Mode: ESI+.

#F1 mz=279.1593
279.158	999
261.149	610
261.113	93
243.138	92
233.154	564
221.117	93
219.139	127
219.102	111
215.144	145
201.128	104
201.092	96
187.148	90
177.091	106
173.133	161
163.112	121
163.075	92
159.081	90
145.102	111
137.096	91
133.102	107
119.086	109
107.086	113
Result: Ion C16H23O4+, likely [M+H]+ of C16H22O4; structure open. (p = 0.86). RT 475 s.
Peaks: 107.086 C8H11+ (C8H12O4 lost) | 119.086 C9H11+ (C7H12O4 lost) | 133.102 C10H13+ (C6H10O4 lost) | 137.096 C9H13O+ (C7H10O3 lost) | 145.102 C11H13+ (C5H10O4 lost) | 159.081 C11H11O+ (C5H12O3 lost) | 163.075 C10H11O2+ (C6H12O2 lost) | 163.112 C11H15O+ (C5H8O3 lost) | 173.133 C13H17+ (C3H6O4 lost) | 177.091 C11H13O2+ (C5H10O2 lost) | 187.148 C14H19+ (C2H4O4 lost) | 201.092 C13H13O2+ (C3H10O2 lost) | 201.128 C14H17O+ (C2H6O3 lost) | 215.144 C15H19O+ (CH2O2 + H2O lost) | 219.102 C13H15O3+ (C3H8O lost) | 221.117 C13H17O3+ (C3H6O lost) | 233.154 C15H21O2+ (CH2O2 lost) | 243.138 C16H19O2+ (2 H2O lost) | 261.149 C16H21O3+ (H2O lost) | 279.158 C16H23O4+ precursor

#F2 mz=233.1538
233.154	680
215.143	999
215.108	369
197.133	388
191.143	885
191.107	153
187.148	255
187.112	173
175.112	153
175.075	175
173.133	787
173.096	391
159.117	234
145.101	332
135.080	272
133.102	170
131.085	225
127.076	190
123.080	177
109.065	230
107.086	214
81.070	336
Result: The ion is C15H21O2+. (p = 1.00). RT 489 s.
Peaks: 81.070 C6H9+ (C9H12O2 lost) | 107.086 C8H11+ (C7H10O2 lost) | 109.065 C7H9O+ (C8H12O lost) | 127.076 C7H11O2+ (C8H10 lost) | 131.085 C10H11+ (C5H10O2 lost) | 133.102 C10H13+ (C5H8O2 lost) | 135.080 C9H11O+ (C6H10O lost) | 145.101 C11H13+ (C4H8O2 lost) | 159.117 C12H15+ (C3H6O2 lost) | 173.096 C12H13O+ (C3H8O lost) | 173.133 C13H17+ (C2H4O2 lost) | 175.075 C11H11O2+ (C4H10 lost) | 175.112 C12H15O+ (C3H6O lost) | 187.112 C13H15O+ (C2H6O lost) | 187.148 C14H19+ (CH2O2 lost) | 191.107 C12H15O2+ (C3H6 lost) | 191.143 C13H19O+ (C2H2O lost) | 197.133 C15H17+ (2 H2O lost) | 215.143 C15H19O+ (H2O lost) | 233.154 C15H21O2+ precursor

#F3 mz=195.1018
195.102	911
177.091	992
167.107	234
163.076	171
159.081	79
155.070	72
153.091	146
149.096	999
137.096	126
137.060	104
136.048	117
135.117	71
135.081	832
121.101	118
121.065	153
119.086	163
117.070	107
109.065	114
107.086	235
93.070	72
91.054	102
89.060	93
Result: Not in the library, but it fragments like Terrecyclic Acid (C=C1C(=O)CC2C3CCC(C(=O)O)C12CC3(C)C) offset by -54.0470 = -C4H6. That gives C11H14O3 ([M+H]+). The formula is firmer than the structure. RT 476 s.
Peaks: 91.054 C7H7+ (C4H8O3 lost) | 93.070 C7H9+ (C4H6O3 lost) | 107.086 C8H11+ (C3H4O3 lost) | 109.065 C7H9O+ (C4H6O2 lost) | 117.070 C9H9+ (C2H6O3 lost) | 119.086 C9H11+ (C2H4O3 lost) | 121.065 C8H9O+ (C3H6O2 lost) | 121.101 C9H13+ (C2H2O3 lost) | 135.081 C9H11O+ (C2H4O2 lost) | 149.096 C10H13O+ (CH2O2 lost) | 153.091 C9H13O2+ (C2H2O lost) | 159.081 C11H11O+ (2 H2O lost) | 167.107 C10H15O2+ (CO lost) | 177.091 C11H13O2+ (H2O lost) | 195.102 C11H15O3+ precursor

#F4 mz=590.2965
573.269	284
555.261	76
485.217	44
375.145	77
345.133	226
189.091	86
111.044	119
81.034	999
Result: Ion C31H44NO10+, likely [M+NH4]+ of C31H40O10; structure open. (p = 0.88). RT 510 s.
Peaks: 81.034 C5H5O+ | 111.044 C6H7O2+ | 189.091 C12H13O2+ | 345.133 C19H21O6+ | 375.145 C20H23O7+ | 485.217 C27H33O8+ (C4H11NO2 lost) | 573.269 C31H41O10+ (NH3 lost)

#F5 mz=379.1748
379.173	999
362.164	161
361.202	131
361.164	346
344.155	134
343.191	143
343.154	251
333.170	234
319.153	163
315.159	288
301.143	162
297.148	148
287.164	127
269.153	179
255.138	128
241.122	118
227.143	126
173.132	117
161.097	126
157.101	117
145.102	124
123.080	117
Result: Unknown. RT 417 s.

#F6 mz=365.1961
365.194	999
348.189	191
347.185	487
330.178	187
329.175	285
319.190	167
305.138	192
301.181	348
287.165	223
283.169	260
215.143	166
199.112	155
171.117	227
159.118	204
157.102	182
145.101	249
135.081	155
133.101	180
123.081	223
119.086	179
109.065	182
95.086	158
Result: No confident match or formula. RT 472 s.

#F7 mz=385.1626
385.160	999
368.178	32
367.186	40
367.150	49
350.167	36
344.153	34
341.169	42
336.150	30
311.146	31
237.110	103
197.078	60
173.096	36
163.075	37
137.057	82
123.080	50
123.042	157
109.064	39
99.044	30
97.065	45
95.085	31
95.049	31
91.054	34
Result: Ion C20H26NaO6+, likely [M+Na]+ of C20H26O6; structure open. (p = 0.97). RT 440 s.
Peaks: 91.054 C7H7+ | 95.049 C6H7O+ | 95.085 C7H11+ | 97.065 C6H9O+ | 99.044 C5H7O2+ | 109.064 C7H9O+ | 123.042 C5H8NaO2+ | 137.057 C6H10NaO2+ | 163.075 C10H11O2+ | 173.096 C12H13O+ | 237.110 C11H18NaO4+ (C9H8O2 lost) | 385.160 C20H26NaO6+ precursor
Chance of each structure for C20H26O6 [M+Na]+: Gibberellin A19, C=C1CC23CC1(O)CCC2C1(C=O)CCCC(C)(C(=O)O)C1C3C(=O)O, p=0.08 | Nodosin, C=C1C(=O)C23CC1CC(O)C2C12COC(O)C1C(C)(C)CCC2OC3=O, p=0.04 | not listed, p=0.88

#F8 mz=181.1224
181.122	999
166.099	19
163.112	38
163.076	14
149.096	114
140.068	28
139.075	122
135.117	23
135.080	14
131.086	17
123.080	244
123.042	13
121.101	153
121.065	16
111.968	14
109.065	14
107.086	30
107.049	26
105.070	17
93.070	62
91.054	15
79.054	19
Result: The ion is C11H17O2+. (p = 1.00). RT 490 s.
Peaks: 79.054 C6H7+ (C5H10O2 lost) | 91.054 C7H7+ (C4H10O2 lost) | 93.070 C7H9+ (C4H8O2 lost) | 105.070 C8H9+ (C3H8O2 lost) | 107.049 C7H7O+ (C4H10O lost) | 107.086 C8H11+ (C3H6O2 lost) | 109.065 C7H9O+ (C4H8O lost) | 121.065 C8H9O+ (C3H8O lost) | 121.101 C9H13+ (C2H4O2 lost) | 131.086 C10H11+ (CH6O2 lost) | 135.080 C9H11O+ (C2H6O lost) | 135.117 C10H15+ (CH2O2 lost) | 139.075 C8H11O2+ (C3H6 lost) | 149.096 C10H13O+ (CH4O lost) | 163.112 C11H15O+ (H2O lost) | 181.122 C11H17O2+ precursor

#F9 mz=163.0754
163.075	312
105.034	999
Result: The ion is C10H11O2+. (p = 1.00). RT 442 s.
Peaks: 105.034 C7H5O+ (C3H6O lost) | 163.075 C10H11O2+ precursor

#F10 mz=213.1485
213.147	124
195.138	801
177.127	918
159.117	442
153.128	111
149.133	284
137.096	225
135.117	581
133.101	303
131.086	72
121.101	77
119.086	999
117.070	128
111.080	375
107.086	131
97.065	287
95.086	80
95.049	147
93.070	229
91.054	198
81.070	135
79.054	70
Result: Ion C12H21O3+, likely [M+H]+ of C12H20O3; structure open. (p = 0.88). RT 430 s.
Peaks: 79.054 C6H7+ (C6H14O3 lost) | 81.070 C6H9+ (C6H12O3 lost) | 91.054 C7H7+ (C5H14O3 lost) | 93.070 C7H9+ (C5H12O3 lost) | 95.049 C6H7O+ (C6H14O2 lost) | 95.086 C7H11+ (C5H10O3 lost) | 97.065 C6H9O+ (C6H12O2 lost) | 107.086 C8H11+ (C4H10O3 lost) | 111.080 C7H11O+ (C5H10O2 lost) | 117.070 C9H9+ (C3H12O3 lost) | 119.086 C9H11+ (C3H10O3 lost) | 121.101 C9H13+ (C3H8O3 lost) | 131.086 C10H11+ (C2H10O3 lost) | 133.101 C10H13+ (C2H8O3 lost) | 135.117 C10H15+ (C2H6O3 lost) | 137.096 C9H13O+ (C3H8O2 lost) | 149.133 C11H17+ (CH2O2 + H2O lost) | 153.128 C10H17O+ (C2H4O2 lost) | 159.117 C12H15+ (3 H2O lost) | 177.127 C12H17O+ (2 H2O lost) | 195.138 C12H19O2+ (H2O lost) | 213.147 C12H21O3+ precursor

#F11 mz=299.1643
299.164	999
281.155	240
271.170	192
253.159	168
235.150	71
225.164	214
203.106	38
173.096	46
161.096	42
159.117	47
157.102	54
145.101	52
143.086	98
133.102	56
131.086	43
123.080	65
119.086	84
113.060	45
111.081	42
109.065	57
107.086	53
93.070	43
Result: The ion is C19H23O3+. (p = 1.00). RT 502 s.
Peaks: 93.070 C7H9+ | 107.086 C8H11+ (C11H12O3 lost) | 109.065 C7H9O+ (C12H14O2 lost) | 111.081 C7H11O+ (C12H12O2 lost) | 113.060 C6H9O2+ (C13H14O lost) | 119.086 C9H11+ (C10H12O3 lost) | 131.086 C10H11+ (C9H12O3 lost) | 133.102 C10H13+ (C9H10O3 lost) | 143.086 C11H11+ (C8H12O3 lost) | 145.101 C11H13+ (C8H10O3 lost) | 157.102 C12H13+ (C7H10O3 lost) | 159.117 C12H15+ (C7H8O3 lost) | 161.096 C11H13O+ (C8H10O2 lost) | 173.096 C12H13O+ (C7H10O2 lost) | 203.106 C13H15O2+ (C6H8O lost) | 225.164 C17H21+ (C2H2O3 lost) | 253.159 C18H21O+ (CH2O2 lost) | 271.170 C18H23O2+ (CO lost) | 281.155 C19H21O2+ (H2O lost) | 299.164 C19H23O3+ precursor

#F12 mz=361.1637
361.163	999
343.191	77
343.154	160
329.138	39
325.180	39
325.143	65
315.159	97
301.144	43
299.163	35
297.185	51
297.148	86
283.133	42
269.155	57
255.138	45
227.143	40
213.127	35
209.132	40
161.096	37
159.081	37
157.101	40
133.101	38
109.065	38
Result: The ion is C20H25O6+. May be an in-source fragment. (p = 1.00). RT 428 s.
Peaks: 109.065 C7H9O+ | 133.101 C10H13+ | 157.101 C12H13+ | 159.081 C11H11O+ | 161.096 C11H13O+ | 209.132 C16H17+ (C4H8O6 lost) | 213.127 C15H17O+ (C5H8O5 lost) | 227.143 C16H19O+ (C4H6O5 lost) | 255.138 C17H19O2+ (C3H6O4 lost) | 269.155 C18H21O2+ (C2H4O4 lost) | 283.133 C18H19O3+ (C2H6O3 lost) | 297.148 C19H21O3+ (CH2O2 + H2O lost) | 301.144 C18H21O4+ (C2H4O2 lost) | 315.159 C19H23O4+ (CH2O2 lost) | 325.143 C20H21O4+ (2 H2O lost) | 329.138 C19H21O5+ (CH4O lost) | 343.154 C20H23O5+ (H2O lost) | 361.163 C20H25O6+ precursor

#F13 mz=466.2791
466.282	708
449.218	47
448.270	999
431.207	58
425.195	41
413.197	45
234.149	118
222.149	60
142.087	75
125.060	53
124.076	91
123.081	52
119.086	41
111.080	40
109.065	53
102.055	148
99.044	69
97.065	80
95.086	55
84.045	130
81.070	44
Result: The ion is C25H40NO7+. (p = 1.00). RT 472 s.
Peaks: 81.070 C6H9+ | 84.045 C4H6NO+ | 95.086 C7H11+ | 97.065 C6H9O+ | 99.044 C5H7O2+ | 102.055 C4H8NO2+ | 109.065 C7H9O+ | 111.080 C7H11O+ | 119.086 C9H11+ | 124.076 C7H10NO+ | 125.060 C7H9O2+ | 142.087 C7H12NO2+ | 222.149 C13H20NO2+ | 234.149 C14H20NO2+ | 448.270 C25H38NO6+ (H2O lost) | 466.282 C25H40NO7+ precursor

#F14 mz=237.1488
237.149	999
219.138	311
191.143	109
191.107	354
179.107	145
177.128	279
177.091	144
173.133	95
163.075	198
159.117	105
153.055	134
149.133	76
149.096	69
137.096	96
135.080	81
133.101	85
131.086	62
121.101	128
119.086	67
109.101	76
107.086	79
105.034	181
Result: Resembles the [M+H]+ spectrum of Eremofortin B (CC(C)=C1CC2(C)C(=CC1=O)C1OC1C(O)C2C, m/z 249.1485); the precursor differs by -C. That gives C14H20O3 ([M+H]+). The link is tentative. RT 466 s.
Peaks: 107.086 C8H11+ (C6H10O3 lost) | 109.101 C8H13+ (C6H8O3 lost) | 119.086 C9H11+ (C5H10O3 lost) | 121.101 C9H13+ (C5H8O3 lost) | 131.086 C10H11+ (C4H10O3 lost) | 133.101 C10H13+ (C4H8O3 lost) | 135.080 C9H11O+ (C5H10O2 lost) | 137.096 C9H13O+ (C5H8O2 lost) | 149.096 C10H13O+ (C4H8O2 lost) | 149.133 C11H17+ (C3H4O3 lost) | 159.117 C12H15+ (C2H6O3 lost) | 163.075 C10H11O2+ (C4H10O lost) | 173.133 C13H17+ (CH2O2 + H2O lost) | 177.091 C11H13O2+ (C3H8O lost) | 177.128 C12H17O+ (C2H4O2 lost) | 179.107 C11H15O2+ (C3H6O lost) | 191.107 C12H15O2+ (C2H6O lost) | 191.143 C13H19O+ (CH2O2 lost) | 219.138 C14H19O2+ (H2O lost) | 237.149 C14H21O3+ precursor

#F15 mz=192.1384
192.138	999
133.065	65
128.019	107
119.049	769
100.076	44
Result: The ion is C12H18NO+. (p = 1.00). RT 474 s.
Peaks: 100.076 C5H10NO+ (C7H8 lost) | 119.049 C8H7O+ (C4H11N lost) | 133.065 C9H9O+ (C3H9N lost) | 192.138 C12H18NO+ precursor

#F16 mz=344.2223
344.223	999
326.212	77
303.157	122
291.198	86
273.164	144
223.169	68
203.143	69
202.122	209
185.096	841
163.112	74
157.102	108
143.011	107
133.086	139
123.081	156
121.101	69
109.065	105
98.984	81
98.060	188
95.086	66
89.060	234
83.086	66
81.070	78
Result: The ion is C21H30NO3+. (p = 0.99). RT 492 s.
Peaks: 81.070 C6H9+ | 83.086 C6H11+ | 95.086 C7H11+ | 98.060 C5H8NO+ | 109.065 C7H9O+ | 121.101 C9H13+ | 157.102 C12H13+ (C9H17NO3 lost) | 163.112 C11H15O+ (C10H15NO2 lost) | 185.096 C13H13O+ (C8H17NO2 lost) | 202.122 C13H16NO+ (C8H14O2 lost) | 203.143 C14H19O+ (C7H11NO2 lost) | 223.169 C14H23O2+ (C7H7NO lost) | 273.164 C21H21+ (H9NO3 lost) | 291.198 C21H25N+• | 326.212 C21H28NO2+ (H2O lost) | 344.223 C21H30NO3+ precursor

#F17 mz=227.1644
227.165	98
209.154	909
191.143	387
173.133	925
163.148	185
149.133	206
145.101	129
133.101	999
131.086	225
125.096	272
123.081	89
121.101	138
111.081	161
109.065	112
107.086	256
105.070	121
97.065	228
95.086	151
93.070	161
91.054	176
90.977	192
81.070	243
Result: The ion is C13H23O3+. (p = 1.00). RT 492 s.
Peaks: 81.070 C6H9+ (C7H14O3 lost) | 91.054 C7H7+ (C6H16O3 lost) | 93.070 C7H9+ (C6H14O3 lost) | 95.086 C7H11+ (C6H12O3 lost) | 97.065 C6H9O+ (C7H14O2 lost) | 105.070 C8H9+ (C5H14O3 lost) | 107.086 C8H11+ (C5H12O3 lost) | 109.065 C7H9O+ (C6H14O2 lost) | 111.081 C7H11O+ (C6H12O2 lost) | 121.101 C9H13+ (C4H10O3 lost) | 125.096 C8H13O+ (C5H10O2 lost) | 131.086 C10H11+ (C3H12O3 lost) | 133.101 C10H13+ (C3H10O3 lost) | 145.101 C11H13+ (C2H10O3 lost) | 149.133 C11H17+ (C2H6O3 lost) | 163.148 C12H19+ (CH2O2 + H2O lost) | 173.133 C13H17+ (3 H2O lost) | 191.143 C13H19O+ (2 H2O lost) | 209.154 C13H21O2+ (H2O lost) | 227.165 C13H23O3+ precursor

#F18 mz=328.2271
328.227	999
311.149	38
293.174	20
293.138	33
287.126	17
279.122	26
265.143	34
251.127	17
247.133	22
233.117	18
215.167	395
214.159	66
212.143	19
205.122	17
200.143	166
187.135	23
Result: The ion is C21H30NO2+. (p = 0.91). RT 438 s.
Peaks: 200.143 C14H18N+ (C7H12O2 lost) | 205.122 C13H17O2+ (C8H13N lost) | 212.143 C15H18N+ (C6H12O2 lost) | 214.159 C15H20N+ (C6H10O2 lost) | 215.167 C15H21N+• | 328.227 C21H30NO2+ precursor

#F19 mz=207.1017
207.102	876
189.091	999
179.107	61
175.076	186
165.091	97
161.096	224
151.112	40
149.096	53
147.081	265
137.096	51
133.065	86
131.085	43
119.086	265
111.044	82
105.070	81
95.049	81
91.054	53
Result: The ion is C12H15O3+. (p = 0.99). RT 485 s.
Peaks: 91.054 C7H7+ (C5H8O3 lost) | 95.049 C6H7O+ (C6H8O2 lost) | 105.070 C8H9+ (C4H6O3 lost) | 111.044 C6H7O2+ (C6H8O lost) | 119.086 C9H11+ (C3H4O3 lost) | 131.085 C10H11+ (C2H4O3 lost) | 133.065 C9H9O+ (C3H6O2 lost) | 137.096 C9H13O+ (C3H2O2 lost) | 147.081 C10H11O+ (C2H4O2 lost) | 149.096 C10H13O+ (C2H2O2 lost) | 151.112 C10H15O+ (C2O2 lost) | 161.096 C11H13O+ (CH2O2 lost) | 165.091 C10H13O2+ (C2H2O lost) | 175.076 C11H11O2+ (CH4O lost) | 179.107 C11H15O2+ (CO lost) | 189.091 C12H13O2+ (H2O lost) | 207.102 C12H15O3+ precursor

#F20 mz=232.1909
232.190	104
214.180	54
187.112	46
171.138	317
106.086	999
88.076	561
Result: The ion is C12H26NO3+. (p = 1.00). RT 389 s.
Peaks: 88.076 C4H10NO+ (C8H16O2 lost) | 106.086 C4H12NO2+ (C8H14O lost) | 171.138 C10H19O2+ (C2H7NO lost) | 214.180 C12H24NO2+ (H2O lost) | 232.190 C12H26NO3+ precursor

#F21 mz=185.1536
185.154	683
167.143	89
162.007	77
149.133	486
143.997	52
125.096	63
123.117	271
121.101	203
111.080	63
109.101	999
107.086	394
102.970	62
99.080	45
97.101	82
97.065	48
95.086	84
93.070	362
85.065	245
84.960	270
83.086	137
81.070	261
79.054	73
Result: Ion C11H21O2+, likely [M+H]+ of C11H20O2; structure open. (p = 0.91). RT 456 s.
Peaks: 79.054 C6H7+ (C5H14O2 lost) | 81.070 C6H9+ (C5H12O2 lost) | 83.086 C6H11+ (C5H10O2 lost) | 85.065 C5H9O+ (C6H12O lost) | 93.070 C7H9+ (C4H12O2 lost) | 95.086 C7H11+ (C4H10O2 lost) | 97.065 C6H9O+ (C5H12O lost) | 97.101 C7H13+ (C4H8O2 lost) | 99.080 C6H11O+ (C5H10O lost) | 107.086 C8H11+ (C3H10O2 lost) | 109.101 C8H13+ (C3H8O2 lost) | 111.080 C7H11O+ (C4H10O lost) | 121.101 C9H13+ (C2H8O2 lost) | 123.117 C9H15+ (C2H6O2 lost) | 125.096 C8H13O+ (C3H8O lost) | 149.133 C11H17+ (2 H2O lost) | 167.143 C11H19O+ (H2O lost) | 185.154 C11H21O2+ precursor

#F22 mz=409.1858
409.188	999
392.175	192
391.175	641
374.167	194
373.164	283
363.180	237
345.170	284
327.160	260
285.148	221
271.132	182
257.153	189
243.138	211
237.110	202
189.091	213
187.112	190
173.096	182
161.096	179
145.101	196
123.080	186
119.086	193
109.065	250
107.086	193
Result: Ion C21H29O8+, likely [M+H]+ of C21H28O8; structure open. (p = 0.92). RT 391 s.
Peaks: 107.086 C8H11+ | 109.065 C7H9O+ | 119.086 C9H11+ | 145.101 C11H13+ | 161.096 C11H13O+ | 173.096 C12H13O+ | 187.112 C13H15O+ | 189.091 C12H13O2+ | 243.138 C16H19O2+ (C5H10O6 lost) | 257.153 C17H21O2+ (C4H8O6 lost) | 285.148 C18H21O3+ (C3H8O5 lost) | 327.160 C20H23O4+ (CH6O4 lost) | 345.170 C20H25O5+ (CH2O2 + H2O lost) | 363.180 C20H27O6+ (CH2O2 lost) | 373.164 C21H25O6+ (2 H2O lost) | 391.175 C21H27O7+ (H2O lost) | 409.188 C21H29O8+ precursor

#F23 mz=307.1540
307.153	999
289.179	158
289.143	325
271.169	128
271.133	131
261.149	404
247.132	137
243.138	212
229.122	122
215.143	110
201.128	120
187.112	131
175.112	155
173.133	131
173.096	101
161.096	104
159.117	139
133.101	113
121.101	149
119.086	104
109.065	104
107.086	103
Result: The ion is C17H23O5+. (p = 1.00). RT 414 s.
Peaks: 107.086 C8H11+ | 109.065 C7H9O+ (C10H14O4 lost) | 119.086 C9H11+ (C8H12O5 lost) | 121.101 C9H13+ (C8H10O5 lost) | 133.101 C10H13+ (C7H10O5 lost) | 159.117 C12H15+ (C5H8O5 lost) | 161.096 C11H13O+ (C6H10O4 lost) | 173.096 C12H13O+ (C5H10O4 lost) | 173.133 C13H17+ (C4H6O5 lost) | 175.112 C12H15O+ (C5H8O4 lost) | 187.112 C13H15O+ (C4H8O4 lost) | 201.128 C14H17O+ (C3H6O4 lost) | 215.143 C15H19O+ (C2H4O4 lost) | 229.122 C15H17O2+ (C2H6O3 lost) | 243.138 C16H19O2+ (CH2O2 + H2O lost) | 261.149 C16H21O3+ (CH2O2 lost) | 271.133 C17H19O3+ (2 H2O lost) | 289.143 C17H21O4+ (H2O lost) | 307.153 C17H23O5+ precursor

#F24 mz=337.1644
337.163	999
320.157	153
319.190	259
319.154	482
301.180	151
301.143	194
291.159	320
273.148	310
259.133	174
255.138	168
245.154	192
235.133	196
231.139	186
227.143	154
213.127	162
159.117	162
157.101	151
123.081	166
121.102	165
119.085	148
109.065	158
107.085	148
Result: No confident match or formula. RT 448 s.

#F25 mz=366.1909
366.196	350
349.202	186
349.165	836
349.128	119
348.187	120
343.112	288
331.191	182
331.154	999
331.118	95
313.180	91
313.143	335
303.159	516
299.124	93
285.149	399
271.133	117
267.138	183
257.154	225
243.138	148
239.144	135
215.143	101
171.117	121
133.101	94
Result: Ion C19H28NO6+, likely [M+NH4]+ of C19H24O6; structure open. (p = 0.97). RT 401 s.
Peaks: 133.101 C10H13+ | 171.117 C13H15+ (C6H13NO6 lost) | 215.143 C15H19O+ (C4H9NO5 lost) | 239.144 C17H19O+ (C2H9NO5 lost) | 243.138 C16H19O2+ (C3H9NO4 lost) | 257.154 C17H21O2+ (C2H7NO4 lost) | 267.138 C18H19O2+ (CH9NO4 lost) | 271.133 C17H19O3+ (C2H9NO3 lost) | 285.149 C18H21O3+ (CH7NO3 lost) | 303.159 C18H23O4+ (CH5NO2 lost) | 313.143 C19H21O4+ (2 H2O + NH3 lost) | 331.154 C19H23O5+ (H2O + NH3 lost) | 349.165 C19H25O6+ (NH3 lost)

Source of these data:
Source given for the study: environmental samples
Mass spectrometer: Q Exactive
Study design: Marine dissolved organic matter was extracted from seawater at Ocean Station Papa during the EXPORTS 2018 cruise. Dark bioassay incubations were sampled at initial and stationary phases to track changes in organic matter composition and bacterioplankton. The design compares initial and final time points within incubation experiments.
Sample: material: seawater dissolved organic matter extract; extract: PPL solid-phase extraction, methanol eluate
Dataset: Non-targeted Environmental Metabolomics of Marine DOM - EXPORTS 2018
Keywords: Metabolomics, DOM, Marine DOM, Phytoplankton
